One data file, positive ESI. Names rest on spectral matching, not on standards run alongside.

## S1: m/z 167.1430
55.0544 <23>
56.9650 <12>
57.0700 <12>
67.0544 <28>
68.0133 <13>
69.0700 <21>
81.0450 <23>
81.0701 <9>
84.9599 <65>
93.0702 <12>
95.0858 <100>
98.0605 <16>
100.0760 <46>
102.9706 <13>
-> Ion formula C11H19O+; adduct and structure open. Eluted at 5.0 min.
Ranked candidates for C11H18O [M+H]+: undec-1-yn-5-one, C#CCCC(=O)CCCCCC (0.30) | not listed (0.70)
Assigned peaks: m/z 55.0544 C4H7+ | m/z 57.0700 C4H9+ | m/z 67.0544 C5H7+ | m/z 69.0700 C5H9+ loss of C6H10O | m/z 81.0701 C6H9+ loss of C5H10O | m/z 93.0702 C7H9+ loss of C4H10O | m/z 95.0858 C7H11+ loss of C4H8O

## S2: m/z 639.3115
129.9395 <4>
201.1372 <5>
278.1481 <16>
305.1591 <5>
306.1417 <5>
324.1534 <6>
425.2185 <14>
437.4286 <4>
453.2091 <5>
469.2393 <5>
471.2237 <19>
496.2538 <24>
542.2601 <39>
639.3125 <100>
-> Unassigned. Eluted at 5.2 min.

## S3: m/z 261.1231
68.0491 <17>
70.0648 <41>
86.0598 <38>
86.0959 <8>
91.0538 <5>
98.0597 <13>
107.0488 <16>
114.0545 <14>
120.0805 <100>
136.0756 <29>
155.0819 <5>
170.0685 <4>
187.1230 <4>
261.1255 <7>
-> Ion formula C14H17N2O3+; adduct and structure open. Likely class: Carboxylic acids and derivatives. Eluted at 5.5 min.
Assigned peaks: m/z 68.0491 C4H6N+ | m/z 70.0648 C4H8N+ | m/z 86.0598 C4H8NO+ | m/z 86.0959 C5H12N+ | m/z 91.0538 C7H7+ | m/z 98.0597 C5H8NO+ | m/z 107.0488 C7H7O+ | m/z 114.0545 C5H8NO2+ | m/z 120.0805 C8H10N+ | m/z 136.0756 C8H10NO+ | m/z 155.0819 C7H11N2O2+ | m/z 187.1230 C12H15N2+ loss of C2H2O3 | m/z 261.1255 precursor

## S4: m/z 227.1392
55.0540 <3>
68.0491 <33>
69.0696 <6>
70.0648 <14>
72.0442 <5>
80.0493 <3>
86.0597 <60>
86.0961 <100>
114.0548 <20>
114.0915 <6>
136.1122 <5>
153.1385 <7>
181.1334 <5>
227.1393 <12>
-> Tentative: cyclo(L-Leu-L-4-Hyp) (C11H18N2O3, [M+H]+), CC(C)CC1NC(=O)C2CC(O)CN2C1=O, or a close isomer. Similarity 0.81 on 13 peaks. Eluted at 5.1 min.
Assigned peaks: m/z 68.0491 C4H6N+ | m/z 69.0696 C5H9+ | m/z 70.0648 C4H8N+ | m/z 72.0442 C3H6NO+ | m/z 80.0493 C5H6N+ | m/z 86.0597 C4H8NO+ | m/z 86.0961 C5H12N+ | m/z 114.0548 C5H8NO2+ | m/z 114.0915 C6H12NO+ | m/z 136.1122 C9H14N+ loss of C2H5NO3 | m/z 153.1385 C9H17N2+ loss of C2H2O3 | m/z 181.1334 C10H17N2O+ loss of CH2O2 | m/z 227.1393 precursor

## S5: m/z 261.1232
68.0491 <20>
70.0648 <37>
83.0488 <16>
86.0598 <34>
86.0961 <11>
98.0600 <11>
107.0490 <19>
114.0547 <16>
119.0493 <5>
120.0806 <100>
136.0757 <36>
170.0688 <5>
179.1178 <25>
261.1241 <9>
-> Ion formula C14H17N2O3+; adduct and structure open. Likely class: Carboxylic acids and derivatives. Eluted at 5.3 min.
Assigned peaks: m/z 68.0491 C4H6N+ | m/z 70.0648 C4H8N+ | m/z 83.0488 C5H7O+ | m/z 86.0598 C4H8NO+ | m/z 86.0961 C5H12N+ | m/z 98.0600 C5H8NO+ | m/z 107.0490 C7H7O+ | m/z 114.0547 C5H8NO2+ | m/z 119.0493 C8H7O+ | m/z 120.0806 C8H10N+ | m/z 136.0757 C8H10NO+ | m/z 179.1178 C10H15N2O+ loss of C4H2O2 | m/z 261.1241 precursor

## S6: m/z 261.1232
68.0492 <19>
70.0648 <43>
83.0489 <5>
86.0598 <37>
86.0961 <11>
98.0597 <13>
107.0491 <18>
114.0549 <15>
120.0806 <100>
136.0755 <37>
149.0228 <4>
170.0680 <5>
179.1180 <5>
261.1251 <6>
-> Ion formula C14H17N2O3+; adduct and structure open. Eluted at 5.4 min.
Assigned peaks: m/z 68.0492 C4H6N+ | m/z 70.0648 C4H8N+ | m/z 83.0489 C5H7O+ | m/z 86.0598 C4H8NO+ | m/z 86.0961 C5H12N+ | m/z 98.0597 C5H8NO+ | m/z 107.0491 C7H7O+ | m/z 114.0549 C5H8NO2+ | m/z 120.0806 C8H10N+ | m/z 136.0755 C8H10NO+ | m/z 149.0228 C8H5O3+ | m/z 179.1180 C10H15N2O+ loss of C4H2O2 | m/z 261.1251 precursor

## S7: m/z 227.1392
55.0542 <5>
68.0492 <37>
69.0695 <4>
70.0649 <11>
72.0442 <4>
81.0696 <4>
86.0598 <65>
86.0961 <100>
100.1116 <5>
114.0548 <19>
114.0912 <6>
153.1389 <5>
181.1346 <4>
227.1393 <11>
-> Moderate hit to cyclo(L-Leu-L-4-Hyp), CC(C)CC1NC(=O)C2CC(O)CN2C1=O; C11H18N2O3 as [M+H]+. The formula is firmer than the structure. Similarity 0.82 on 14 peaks. Eluted at 5.2 min.
Assigned peaks: m/z 68.0492 C4H6N+ | m/z 69.0695 C5H9+ | m/z 70.0649 C4H8N+ | m/z 72.0442 C3H6NO+ | m/z 81.0696 C6H9+ | m/z 86.0598 C4H8NO+ | m/z 86.0961 C5H12N+ | m/z 114.0548 C5H8NO2+ | m/z 114.0912 C6H12NO+ | m/z 153.1389 C9H17N2+ loss of C2H2O3 | m/z 227.1393 precursor

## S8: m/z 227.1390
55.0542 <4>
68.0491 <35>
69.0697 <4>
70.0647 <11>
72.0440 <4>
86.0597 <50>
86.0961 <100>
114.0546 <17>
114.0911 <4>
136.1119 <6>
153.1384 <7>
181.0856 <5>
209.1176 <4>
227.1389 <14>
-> Tentative: cyclo(L-Leu-L-4-Hyp) (C11H18N2O3, [M+H]+), CC(C)CC1NC(=O)C2CC(O)CN2C1=O, or a close isomer. Belongs to Carboxylic acids and derivatives. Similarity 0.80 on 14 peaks. Eluted at 5.3 min.
Assigned peaks: m/z 68.0491 C4H6N+ | m/z 69.0697 C5H9+ | m/z 70.0647 C4H8N+ | m/z 72.0440 C3H6NO+ | m/z 86.0597 C4H8NO+ | m/z 86.0961 C5H12N+ | m/z 114.0546 C5H8NO2+ | m/z 114.0911 C6H12NO+ | m/z 136.1119 C9H14N+ loss of C2H5NO3 | m/z 153.1384 C9H17N2+ loss of C2H2O3 | m/z 227.1389 precursor

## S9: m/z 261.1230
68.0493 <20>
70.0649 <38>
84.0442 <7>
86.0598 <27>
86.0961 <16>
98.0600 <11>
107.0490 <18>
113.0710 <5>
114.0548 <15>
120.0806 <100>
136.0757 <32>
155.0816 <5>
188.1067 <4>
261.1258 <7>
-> Ion C14H17N2O3+, likely [M+H]+ of C14H16N2O3; structure open. Eluted at 5.0 min.
Ranked candidates for C14H16N2O3 [M+H]+: cyclo(Phe-4-Hyp), O=C1C(Cc2ccccc2)N=C(O)C2CC(O)CN12 (0.30) | cyclo(tyrosyl-prolyl), O=C1NC(Cc2ccc(O)cc2)C(=O)N2CCCC12 (0.27) | cyclo(-L-Phe-D-6-Hyp), O=C1C(Cc2ccccc2)N=C(O)C2(O)CCCN12 (0.09) | O=C1NC(Cc2ccccc2)C(=O)N2CCC(O)C12 (0.03) | not listed (0.31)
Assigned peaks: m/z 68.0493 C4H6N+ | m/z 70.0649 C4H8N+ | m/z 84.0442 C4H6NO+ | m/z 86.0598 C4H8NO+ | m/z 86.0961 C5H12N+ | m/z 98.0600 C5H8NO+ | m/z 107.0490 C7H7O+ | m/z 113.0710 C5H9N2O+ | m/z 114.0548 C5H8NO2+ | m/z 120.0806 C8H10N+ | m/z 136.0757 C8H10NO+ | m/z 155.0816 C7H11N2O2+ | m/z 188.1067 C12H14NO+ loss of C2H3NO2 | m/z 261.1258 precursor

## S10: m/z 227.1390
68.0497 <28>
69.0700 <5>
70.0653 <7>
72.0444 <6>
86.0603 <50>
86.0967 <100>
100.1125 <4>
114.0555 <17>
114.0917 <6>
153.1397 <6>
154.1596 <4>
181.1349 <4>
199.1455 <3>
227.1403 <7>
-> Tentative: cyclo(L-Leu-L-4-Hyp) (C11H18N2O3, [M+H]+), CC(C)CC1NC(=O)C2CC(O)CN2C1=O, or a close isomer. Class: Organic acids and derivatives > Carboxylic acids and derivatives. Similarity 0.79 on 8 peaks. Eluted at 4.9 min.
Assigned peaks: m/z 68.0497 C4H6N+ | m/z 86.0603 C4H8NO+ | m/z 86.0967 C5H12N+ | m/z 114.0555 C5H8NO2+ | m/z 114.0917 C6H12NO+ | m/z 227.1403 precursor

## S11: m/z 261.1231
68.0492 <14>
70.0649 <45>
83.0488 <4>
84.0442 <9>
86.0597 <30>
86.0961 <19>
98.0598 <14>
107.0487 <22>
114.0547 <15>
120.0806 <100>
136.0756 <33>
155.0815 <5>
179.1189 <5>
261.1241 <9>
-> Ion formula C14H17N2O3+; adduct and structure open. Eluted at 5.2 min.
Assigned peaks: m/z 68.0492 C4H6N+ | m/z 70.0649 C4H8N+ | m/z 83.0488 C5H7O+ | m/z 84.0442 C4H6NO+ | m/z 86.0597 C4H8NO+ | m/z 86.0961 C5H12N+ | m/z 98.0598 C5H8NO+ | m/z 107.0487 C7H7O+ | m/z 114.0547 C5H8NO2+ | m/z 120.0806 C8H10N+ | m/z 136.0756 C8H10NO+ | m/z 155.0815 C7H11N2O2+ | m/z 261.1241 precursor

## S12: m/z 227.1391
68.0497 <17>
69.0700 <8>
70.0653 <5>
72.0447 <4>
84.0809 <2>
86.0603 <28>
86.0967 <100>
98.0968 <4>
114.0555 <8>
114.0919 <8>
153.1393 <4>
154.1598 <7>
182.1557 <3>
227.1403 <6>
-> Tentative: cyclo(L-Leu-L-4-Hyp) (C11H18N2O3, [M+H]+), CC(C)CC1NC(=O)C2CC(O)CN2C1=O, or a close isomer. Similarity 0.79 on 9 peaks. Eluted at 5.5 min.
Assigned peaks: m/z 68.0497 C4H6N+ | m/z 86.0603 C4H8NO+ | m/z 86.0967 C5H12N+ | m/z 114.0555 C5H8NO2+ | m/z 114.0919 C6H12NO+ | m/z 153.1393 C9H17N2+ loss of C2H2O3 | m/z 227.1403 precursor

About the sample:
Organism: Amycolatopsis japonicum
Mass spectrometer: Orbitrap ID-X
Study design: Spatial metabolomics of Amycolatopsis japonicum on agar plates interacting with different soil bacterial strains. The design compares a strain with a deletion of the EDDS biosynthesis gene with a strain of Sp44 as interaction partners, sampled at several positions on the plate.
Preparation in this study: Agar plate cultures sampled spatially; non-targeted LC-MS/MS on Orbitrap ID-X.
Run details: setting: agar plate
Dataset: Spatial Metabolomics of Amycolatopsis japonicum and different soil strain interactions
